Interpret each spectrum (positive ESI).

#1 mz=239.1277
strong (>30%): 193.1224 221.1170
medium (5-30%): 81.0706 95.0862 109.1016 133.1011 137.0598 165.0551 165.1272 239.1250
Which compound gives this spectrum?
Level 3: related to the [M+H]+ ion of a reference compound, CC(C(=O)O)=C1CCC2(C)CCC(=O)C(C)C2C1=O, with -C2H2 (-26.0157 Da). Ion C13H19O4+, neutral C13H18O4. The scaffold is a hypothesis. Eluted at 9.9 min.
Assigned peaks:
m/z 81.0706 C6H9+
m/z 95.0862 C7H11+
m/z 109.1016 C8H13+
m/z 165.1272 C11H17O+ (loss of C2H2O3)
m/z 193.1224 C12H17O2+ (loss of CH2O2)
m/z 221.1170 C13H17O3+ (loss of H2O)

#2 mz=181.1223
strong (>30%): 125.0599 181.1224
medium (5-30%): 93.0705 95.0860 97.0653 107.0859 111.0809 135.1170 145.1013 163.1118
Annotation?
Likely formula C11H16O2 ([M+H]+, ion C11H17O2+). Eluted at 10.0 min.
Assigned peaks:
m/z 93.0705 C7H9+ (loss of C4H8O2)
m/z 95.0860 C7H11+ (loss of C4H6O2)
m/z 97.0653 C6H9O+ (loss of C5H8O)
m/z 107.0859 C8H11+ (loss of C3H6O2)
m/z 111.0809 C7H11O+ (loss of C4H6O)
m/z 125.0599 C7H9O2+ (loss of C4H8)
m/z 135.1170 C10H15+ (loss of CH2O2)
m/z 163.1118 C11H15O+ (loss of H2O)
m/z 181.1224 C11H17O2+ (precursor)

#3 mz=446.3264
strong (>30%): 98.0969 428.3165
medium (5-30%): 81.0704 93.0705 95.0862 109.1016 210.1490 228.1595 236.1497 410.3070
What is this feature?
Ion formula C27H44NO4+; adduct and structure open. Eluted at 10.0 min.
Assigned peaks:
m/z 81.0704 C6H9+
m/z 93.0705 C7H9+
m/z 95.0862 C7H11+
m/z 98.0969 C6H12N+
m/z 109.1016 C8H13+
m/z 210.1490 C12H20NO2+
m/z 228.1595 C12H22NO3+
m/z 410.3070 C27H40NO2+ (loss of 2 H2O)
m/z 428.3165 C27H42NO3+ (loss of H2O)

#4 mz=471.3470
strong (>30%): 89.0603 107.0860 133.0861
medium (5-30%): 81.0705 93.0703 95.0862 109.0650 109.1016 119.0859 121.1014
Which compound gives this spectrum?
Ion formula C30H47O4+; adduct and structure open. Class: Prenol lipids. Eluted at 10.0 min.
Assigned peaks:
m/z 81.0705 C6H9+
m/z 93.0703 C7H9+
m/z 95.0862 C7H11+
m/z 107.0860 C8H11+
m/z 109.0650 C7H9O+
m/z 109.1016 C8H13+
m/z 119.0859 C9H11+
m/z 121.1014 C9H13+

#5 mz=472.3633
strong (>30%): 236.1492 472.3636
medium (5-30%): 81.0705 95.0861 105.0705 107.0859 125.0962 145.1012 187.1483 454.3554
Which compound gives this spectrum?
Lipid: LDGTS 16:1 (C26H49NO6, [M+H]+). Eluted at 10.1 min.
Assigned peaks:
m/z 81.0705 C6H9+
m/z 95.0861 C7H11+
m/z 105.0705 C8H9+
m/z 107.0859 C8H11+
m/z 125.0962 C8H13O+
m/z 187.1483 C14H19+
m/z 236.1492 C10H22NO5+
m/z 454.3554 C26H48NO5+ (loss of H2O)
m/z 472.3636 C26H50NO6+ (precursor)

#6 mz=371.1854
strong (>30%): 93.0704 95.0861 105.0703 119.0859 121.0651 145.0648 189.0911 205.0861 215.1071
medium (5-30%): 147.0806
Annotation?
Ion formula C22H27O5+; adduct and structure open. Eluted at 10.3 min.
Assigned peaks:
m/z 93.0704 C7H9+
m/z 95.0861 C7H11+
m/z 105.0703 C8H9+
m/z 119.0859 C9H11+
m/z 121.0651 C8H9O+
m/z 145.0648 C10H9O+
m/z 147.0806 C10H11O+
m/z 189.0911 C12H13O2+
m/z 205.0861 C12H13O3+
m/z 215.1071 C14H15O2+

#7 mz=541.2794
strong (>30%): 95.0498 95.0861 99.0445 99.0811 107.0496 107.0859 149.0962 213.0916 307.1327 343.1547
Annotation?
Ion formula C31H41O8+; adduct and structure open. Eluted at 10.3 min.
Assigned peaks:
m/z 95.0498 C6H7O+
m/z 95.0861 C7H11+
m/z 99.0445 C5H7O2+
m/z 99.0811 C6H11O+
m/z 107.0496 C7H7O+
m/z 107.0859 C8H11+
m/z 149.0962 C10H13O+
m/z 213.0916 C14H13O2+
m/z 343.1547 C20H23O5+

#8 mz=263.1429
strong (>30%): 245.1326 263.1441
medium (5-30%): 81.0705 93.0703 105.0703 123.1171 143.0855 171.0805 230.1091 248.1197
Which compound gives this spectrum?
Ion formula C19H19O+; adduct and structure open. Eluted at 10.5 min.
Assigned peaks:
m/z 81.0705 C6H9+
m/z 93.0703 C7H9+
m/z 105.0703 C8H9+
m/z 143.0855 C11H11+
m/z 171.0805 C12H11O+ (loss of C7H8)
m/z 230.1091 C18H14+•
m/z 245.1326 C19H17+ (loss of H2O)
m/z 248.1197 C18H16O+•
m/z 263.1441 C19H19O+ (precursor)

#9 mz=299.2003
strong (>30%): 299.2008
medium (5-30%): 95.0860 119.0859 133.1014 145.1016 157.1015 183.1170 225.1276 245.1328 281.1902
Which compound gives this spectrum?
Ion formula C20H27O2+; adduct and structure open. Eluted at 10.6 min.
Possible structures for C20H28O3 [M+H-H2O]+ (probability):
0.39 hydroxyretinoate, CC(C=CC1=C(C)C(O)CCC1(C)C)=CC=CC(C)=CC(=O)O
0.11 5,6-epoxyretinoate, CC(C=CC12OC1(C)CCCC2(C)C)=CC=CC(C)=CC(=O)O
0.10 CC(C=CC=C(C)C1C=C2C(C)(C)CCCC2(C)O1)=CC(=O)O
0.07 CC(C=CC1=C(C)CC(O)CC1(C)C)=CC=CC(C)=CC(=O)O
0.05 18-hydroxyretinoate, CC(C=CC1=C(CO)CCCC1(C)C)=CC=CC(C)=CC(=O)O
0.28 something else
Assigned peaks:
m/z 95.0860 C7H11+
m/z 119.0859 C9H11+
m/z 183.1170 C14H15+
m/z 225.1276 C16H17O+ (loss of C4H10O)
m/z 281.1902 C20H25O+ (loss of H2O)
m/z 299.2008 C20H27O2+ (precursor)

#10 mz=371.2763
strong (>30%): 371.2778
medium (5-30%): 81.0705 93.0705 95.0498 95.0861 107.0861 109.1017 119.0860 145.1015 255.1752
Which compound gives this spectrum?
Likely formula C19H40O5 ([M+Na]+, ion C19H40NaO5+). Class: Organooxygen compounds. This ion alone may not settle the call. Eluted at 10.7 min.
Assigned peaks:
m/z 81.0705 C6H9+
m/z 93.0705 C7H9+
m/z 95.0498 C6H7O+
m/z 95.0861 C7H11+
m/z 107.0861 C8H11+
m/z 109.1017 C8H13+
m/z 119.0860 C9H11+
m/z 371.2778 C19H40NaO5+ (precursor)

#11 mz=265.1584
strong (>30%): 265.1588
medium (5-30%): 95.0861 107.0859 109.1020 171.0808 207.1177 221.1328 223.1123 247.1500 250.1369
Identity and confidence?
Ion formula C19H21O+; adduct and structure open. Class: Steroids and steroid derivatives. Eluted at 10.7 min.
Assigned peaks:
m/z 95.0861 C7H11+
m/z 107.0859 C8H11+
m/z 109.1020 C8H13+
m/z 171.0808 C12H11O+ (loss of C7H10)
m/z 207.1177 C16H15+ (loss of C3H6O)
m/z 221.1328 C17H17+ (loss of C2H4O)
m/z 223.1123 C16H15O+ (loss of C3H6)
m/z 250.1369 C18H18O+•
m/z 265.1588 C19H21O+ (precursor)

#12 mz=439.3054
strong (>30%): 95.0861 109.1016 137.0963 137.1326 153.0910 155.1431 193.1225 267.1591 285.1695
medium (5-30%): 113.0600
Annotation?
Ion formula C25H43O6+; adduct and structure open. Eluted at 10.7 min.
Assigned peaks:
m/z 95.0861 C7H11+
m/z 109.1016 C8H13+
m/z 113.0600 C6H9O2+
m/z 137.0963 C9H13O+
m/z 137.1326 C10H17+
m/z 153.0910 C9H13O2+
m/z 155.1431 C10H19O+
m/z 193.1225 C12H17O2+
m/z 267.1591 C15H23O4+

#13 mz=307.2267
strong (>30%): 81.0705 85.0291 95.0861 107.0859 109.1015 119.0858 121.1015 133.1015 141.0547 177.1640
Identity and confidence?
Ion formula C19H31O3+; adduct and structure open. Eluted at 10.8 min.
Assigned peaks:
m/z 81.0705 C6H9+
m/z 85.0291 C4H5O2+
m/z 95.0861 C7H11+
m/z 107.0859 C8H11+
m/z 109.1015 C8H13+
m/z 119.0858 C9H11+
m/z 121.1015 C9H13+
m/z 141.0547 C7H9O3+
m/z 177.1640 C13H21+

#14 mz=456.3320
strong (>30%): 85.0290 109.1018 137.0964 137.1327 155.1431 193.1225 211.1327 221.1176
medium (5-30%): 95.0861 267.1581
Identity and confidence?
Likely formula C25H42O6 ([M+NH4]+, ion C25H46NO6+). Eluted at 10.8 min.
Assigned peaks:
m/z 85.0290 C4H5O2+
m/z 95.0861 C7H11+
m/z 109.1018 C8H13+
m/z 137.0964 C9H13O+
m/z 137.1327 C10H17+
m/z 155.1431 C10H19O+
m/z 193.1225 C12H17O2+
m/z 211.1327 C12H19O3+
m/z 221.1176 C13H17O3+

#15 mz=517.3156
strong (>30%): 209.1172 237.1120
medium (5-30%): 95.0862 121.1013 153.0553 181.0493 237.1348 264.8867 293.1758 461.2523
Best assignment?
Ion formula C30H45O7+; adduct and structure open. Eluted at 11.0 min.
Assigned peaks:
m/z 95.0862 C7H11+
m/z 121.1013 C9H13+
m/z 153.0553 C8H9O3+
m/z 181.0493 C9H9O4+
m/z 209.1172 C12H17O3+
m/z 237.1120 C13H17O4+
m/z 237.1348 C10H21O6+
m/z 293.1758 C17H25O4+

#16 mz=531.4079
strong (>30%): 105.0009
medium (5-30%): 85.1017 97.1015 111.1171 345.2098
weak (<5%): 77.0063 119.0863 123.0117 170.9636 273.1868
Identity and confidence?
Likely formula C30H58O5S ([M+H]+, ion C30H59O5S+). Class: Carboxylic acids and derivatives. Eluted at 11.1 min.
Possible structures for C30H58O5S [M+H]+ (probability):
0.44 Didodecyl 3,3'-sulphinylbispropionate, CCCCCCCCCCCCOC(=O)CC[S+]([O-])CCC(=O)OCCCCCCCCCCCC
0.04 CCCCCCCCCCCCOC(=O)CCSCCC(=O)OCCCCCCC(O)CCCCC
0.03 CCCCCCCCCCCCOC(=O)CCSCC(O)C(=O)OCCCCCCCCCCCC
0.03 CCCCCCCCCCCCOC(=O)CCSCCC(=O)OCCCCCCCCCCCCO (in silico)
0.46 something else
Assigned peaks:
m/z 85.1017 C6H13+
m/z 97.1015 C7H13+
m/z 105.0009 C3H5O2S+
m/z 111.1171 C8H15+
m/z 345.2098 C18H33O4S+

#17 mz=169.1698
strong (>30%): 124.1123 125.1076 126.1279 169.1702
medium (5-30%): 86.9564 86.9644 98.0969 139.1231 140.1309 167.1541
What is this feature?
Likely formula C10H20N2 ([M+H]+, ion C10H21N2+). Eluted at 13.2 min.
Assigned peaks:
m/z 98.0969 C6H12N+ (loss of C4H9N)
m/z 124.1123 C8H14N+ (loss of C2H7N)
m/z 125.1076 C7H13N2+ (loss of C3H8)
m/z 126.1279 C8H16N+ (loss of C2H5N)
m/z 139.1231 C8H15N2+ (loss of C2H6)
m/z 169.1702 C10H21N2+ (precursor)

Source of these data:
Source given for the study: environmental samples
Acquired on: Q Exactive
Preparation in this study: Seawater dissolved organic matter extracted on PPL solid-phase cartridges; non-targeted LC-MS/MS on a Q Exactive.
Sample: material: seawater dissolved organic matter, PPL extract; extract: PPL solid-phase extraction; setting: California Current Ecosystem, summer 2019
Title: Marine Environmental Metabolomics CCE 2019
Tags: Metabolomics, Dissolved Organic Matter, DOM, Environmental Metabolomics, California Current Ecosystem
Repository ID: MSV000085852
